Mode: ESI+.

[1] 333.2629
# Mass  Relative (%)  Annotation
95.0861  100  C7H11+
279.2321  59  C18H31O2+
109.1008  58  C8H13+
261.2190  58  C18H29O+
81.0699  54  C6H9+
121.1013  49  C9H13+
107.0846  48  C8H11+
123.1170  38  C9H15+
93.0699  35  C7H9+
135.1156  33  C10H15+
147.1152  30  C11H15+
139.1105  23  C9H15O+
145.1021  22
149.1311  22  C11H17+
133.1001  20  C10H13+
97.1002  19  C7H13+
131.0849  19  C10H11+
243.2101  18  C18H27+
C18H37O5+; most likely C18H36O5 as [M+H]+. No structure assigned. Class: Fatty Acyls. (p = 0.95). RT 5.2 min.

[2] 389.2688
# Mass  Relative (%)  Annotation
389.2706  100  precursor
159.1167  73  C12H15+
353.2471  70  C24H33O2+
371.2591  55  C24H35O3+
355.2633  44
161.1309  44  C12H17+
147.1161  43  C11H15+
145.0994  42  C11H13+
335.2339  40  C24H31O+
133.1001  39  C10H13+
135.1171  34  C10H15+
173.1316  34  C13H17+
175.1115  33  C12H15O+
131.0855  31  C10H11+
107.0866  28
95.0854  27  C7H11+
105.0696  27  C8H9+
121.1003  26  C9H13+
Level 2: C24H36O4 | [M+H]+ | CC(CCC(=O)O)C1CCC2C3CC(=O)C4CC(=O)CCC4(C)C3CCC12C. RT 5.7 min.

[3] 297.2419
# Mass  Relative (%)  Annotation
95.0854  100  C7H11+
81.0700  59  C6H9+
109.1012  47  C8H13+
121.1007  41  C9H13+
135.1160  36  C10H15+
107.0851  34  C8H11+
279.2309  29  C18H31O2+
93.0704  24  C7H9+
161.1322  23  C12H17+
79.0547  22  C6H7+
261.2213  21  C18H29O+
133.1017  20  C10H13+
67.0565  20
145.1007  19  C11H13+
105.0689  19  C8H9+
119.0845  18  C9H11+
147.1154  17  C11H15+
159.1180  17
Composition C18H33O3+; not identified further. (p = 1.00). RT 6.1 min.

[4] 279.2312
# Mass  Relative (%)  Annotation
95.0860  100  C7H11+
81.0703  73  C6H9+
109.1005  61  C8H13+
93.0706  47  C7H9+
121.1009  44  C9H13+
79.0546  38  C6H7+
107.0844  38  C8H11+
135.1162  36  C10H15+
147.1165  33  C11H15+
161.1319  27  C12H17+
133.1006  26  C10H13+
67.0549  25  C5H7+
105.0699  25  C8H9+
261.2222  23
97.0645  22  C6H9O+
91.0545  21  C7H7+
131.0850  20  C10H11+
149.1319  19  C11H17+
Composition C18H31O2+; not identified further. (p = 1.00). RT 6.1 min.

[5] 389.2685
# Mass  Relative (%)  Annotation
325.2521  100  C23H33O+
147.1160  85  C11H15+
145.1005  63  C11H13+
309.2572  46  C23H33+
199.1473  40  C15H19+
213.1625  35  C16H21+
353.2466  31  C24H33O2+
355.2628  25
371.2579  23  C24H35O3+
159.1169  23  C12H15+
307.2412  22  C23H31+
335.2368  22  C24H31O+
326.2547  21
161.1321  21  C12H17+
211.1471  18  C16H19+
215.1777  18  C16H23+
157.1005  16  C12H13+
197.1313  16  C15H17+
Composition C24H37O4+; not identified further. (p = 1.00). RT 6.3 min.

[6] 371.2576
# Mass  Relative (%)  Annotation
147.1161  100  C11H15+
325.2537  62
145.1007  61  C11H13+
199.1473  30  C15H19+
353.1984  25
159.1179  25
213.1633  24  C16H21+
197.1319  22  C15H17+
119.0852  20  C9H11+
353.2493  19
133.1003  18  C10H13+
307.2414  18  C23H31+
107.0856  17  C8H11+
211.1447  17
173.1308  16  C13H17+
335.2380  16  C24H31O+
161.1322  14  C12H17+
143.0851  13  C11H11+
Composition C24H35O3+; not identified further. Class: Steroids and steroid derivatives. (p = 1.00). RT 6.3 min.

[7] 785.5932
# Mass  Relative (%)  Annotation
357.2788  100  C24H37O2+
358.2815  29
355.2627  13  C24H35O2+
373.2731  9  C24H37O3+
339.2684  7  C24H35O+
356.2661  5
337.2539  4
359.2857  3
375.2869  3
195.1382  3
374.2793  2
215.1785  2
321.2572  2
243.2114  2
Composition C48H81O8+; not identified further. (p = 1.00). RT 6.5 min.
Chance of each structure for C24H40O4 [2M+H]+: Deoxycholic acid, CC(CCC(=O)O)C1CCC2C3CCC4CC(O)CCC4(C)C3CC(O)C12C, p=0.30; ChenoDeoxyCholic acid, CC(CCC(=O)O)C1CCC2C3C(O)CC4CC(O)CCC4(C)C3CCC12C, p=0.13; Hyodeoxycholic acid, CC(CCC(=O)O)C1CCC2C3CC(O)C4CC(O)CCC4(C)C3CCC12C, p=0.05; CC(CCC(=O)O)C1CCC2C3CCC4CC(O)CCC4(C)C3C(O)CC12C, p=0.04; 1beta,3alpha-Dihydroxy-5beta-cholan-24-oic Acid, CC(CCC(=O)O)C1CCC2C3CCC4CC(O)CC(O)C4(C)C3CCC12C, p=0.03; not listed, p=0.45

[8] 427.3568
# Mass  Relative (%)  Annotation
201.1637  100  C15H21+
161.1321  99  C12H17+
175.1480  93  C13H19+
189.1627  89  C14H21+
133.1002  82  C10H13+
145.1017  75  C11H13+
109.1005  73  C8H13+
121.1004  61  C9H13+
147.1152  54  C11H15+
215.1780  54  C16H23+
205.1590  52  C14H21O+
177.1615  50
135.1144  46
159.1151  46  C12H15+
107.0862  43  C8H11+
207.1729  42  C14H23O+
97.0648  38  C6H9O+
187.1443  37
Composition C29H47O2+; not identified further. (p = 1.00). RT 7.1 min.

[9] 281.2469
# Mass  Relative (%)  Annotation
95.0853  100  C7H11+
81.0705  79  C6H9+
97.1016  54  C7H13+
121.0999  50  C9H13+
109.1000  46  C8H13+
83.0861  46  C6H11+
107.0848  44  C8H11+
93.0702  43  C7H9+
133.1004  36  C10H13+
119.0838  35
135.1161  34  C10H15+
147.1157  34  C11H15+
161.1320  31
91.0557  30
105.0685  26  C8H9+
149.1308  25  C11H17+
97.0641  20  C6H9O+
69.0712  19
Composition C18H33O2+; not identified further. Class: Fatty Acyls. (p = 1.00). RT 7.1 min.

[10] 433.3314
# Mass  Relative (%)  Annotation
255.2092  100  C19H27+
273.2199  62  C19H29O+
161.1317  23  C12H17+
415.3202  22  C27H43O3+
274.2255  21
256.2130  18
147.1172  14  C11H15+
159.1135  10
416.3198  10
357.2764  9  C24H37O2+
353.1988  8
173.1317  7  C13H17+
430.3133  6
85.0655  5  C5H9O+
149.0918  5
Composition C27H45O4+; not identified further. (p = 1.00). RT 7.5 min.

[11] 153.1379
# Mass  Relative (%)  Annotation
153.1379  100  precursor
96.0806  10  C6H10N+
98.0838  6
125.1062  5  C7H13N2+
111.0925  4
135.0936  3
84.0693  3
Composition C9H17N2+; not identified further. Class: Azepanes. (p = 1.00). RT 12.1 min.

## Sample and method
Organism: Mus musculus
MS platform: maXis
Preparation in this study: C18 reversed-phase UHPLC on a Bruker maXis Impact, positive polarity LC-MS/MS.
Study design: Mouse samples analysed by C18 reversed-phase LC-MS/MS in 96-well plate format as part of a SEED project.
Method: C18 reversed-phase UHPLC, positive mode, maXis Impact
Dataset: SEED - select analysis files
MassIVE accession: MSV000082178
